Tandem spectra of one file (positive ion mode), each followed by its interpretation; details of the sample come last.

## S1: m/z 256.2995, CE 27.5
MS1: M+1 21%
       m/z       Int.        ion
   256.301      10000 C17H38N+ precursor
    60.081        121  C3H10N+
    91.950         67
Best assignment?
Trimethyltetradecylammonium, CCCCCCCCCCCCCC[N+](C)(C)C or a close isomer (C17H38N, [M]+). Observed at 35.3 min.
Possible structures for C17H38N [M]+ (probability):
  Trimethyltetradecylammonium, CCCCCCCCCCCCCC[N+](C)(C)C, p=0.92
  none of these, p=0.08

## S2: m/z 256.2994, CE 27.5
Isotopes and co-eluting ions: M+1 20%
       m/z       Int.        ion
   256.301      10000 C17H38N+ precursor
    60.081        152  C3H10N+
    91.951         92
    58.066         63   C3H8N+
    79.959         61
   132.827         52
What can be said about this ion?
The ion is C17H38N+. Observed at 36.1 min.
Possible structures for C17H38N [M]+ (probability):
  Trimethyltetradecylammonium, CCCCCCCCCCCCCC[N+](C)(C)C, p=0.48
  none of these, p=0.52

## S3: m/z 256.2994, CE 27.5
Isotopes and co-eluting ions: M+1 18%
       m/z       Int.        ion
   256.301      10000 C17H38N+ precursor
    60.081        104  C3H10N+
    91.951         71
    58.066         68   C3H8N+
   179.818         52
Annotation?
Trimethyltetradecylammonium, CCCCCCCCCCCCCC[N+](C)(C)C or a close isomer (C17H38N, [M]+). Class: Organonitrogen compounds. Observed at 36.5 min.
Possible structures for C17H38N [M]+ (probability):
  Trimethyltetradecylammonium, CCCCCCCCCCCCCC[N+](C)(C)C, p=0.91
  none of these, p=0.09

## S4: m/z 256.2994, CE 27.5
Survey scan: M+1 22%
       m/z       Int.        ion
   256.301      10000 C17H38N+ precursor
    60.081        146  C3H10N+
    91.951         74
    58.066         69   C3H8N+
   224.198         50
What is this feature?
Trimethyltetradecylammonium, CCCCCCCCCCCCCC[N+](C)(C)C or a close isomer (C17H38N, [M]+). Observed at 34.1 min.
Possible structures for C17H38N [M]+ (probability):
  Trimethyltetradecylammonium, CCCCCCCCCCCCCC[N+](C)(C)C, p=0.92
  none of these, p=0.08

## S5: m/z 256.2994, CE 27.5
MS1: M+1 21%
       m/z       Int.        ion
   256.301      10000 C17H38N+ precursor
    60.081        177  C3H10N+
    91.951         91
   162.970         64
Annotation?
The ion is C17H38N+. Observed at 34.9 min.
Possible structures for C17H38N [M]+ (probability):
  Trimethyltetradecylammonium, CCCCCCCCCCCCCC[N+](C)(C)C, p=0.41
  none of these, p=0.59

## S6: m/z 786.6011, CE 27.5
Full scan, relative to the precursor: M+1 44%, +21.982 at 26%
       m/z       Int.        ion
   184.073      10000 C5H15NO4P+
    91.952       9126
   662.033       2306
   756.843       2230
   612.621       2148
   629.309       2139
   276.717       2111
   177.814       2084
   174.937       2051
   335.913       1833
    96.107       1821
    73.054       1702
   221.854       1699
    89.992       1624
Which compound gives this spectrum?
PC 36:2, C44H84NO8P, [M+H]+; phosphatidylcholine by its class-specific fragments. Observed at 29.7 min.

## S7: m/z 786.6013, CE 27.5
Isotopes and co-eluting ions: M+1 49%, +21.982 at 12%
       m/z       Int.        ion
   184.074      10000 C5H15NO4P+
    91.949       3293
    91.954       2114
   211.250       1613
   779.332       1421
   551.072       1333
    84.874       1279
    61.060       1101
Annotation?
Lipid: PC 36:2 (C44H84NO8P, [M+H]+). Observed at 31.9 min.

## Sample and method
Organism or sample type: Mus musculus
Instrument: Thermo Q Exactive Orbitrap
Study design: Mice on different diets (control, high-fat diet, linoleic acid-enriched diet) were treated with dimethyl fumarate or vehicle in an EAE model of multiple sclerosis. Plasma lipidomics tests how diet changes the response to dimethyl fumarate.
Treatment: vehicle
Medium: linoleic acid-enriched diet
Material: blood plasma
This injection: sample source: Plasma; diet: LA
Project: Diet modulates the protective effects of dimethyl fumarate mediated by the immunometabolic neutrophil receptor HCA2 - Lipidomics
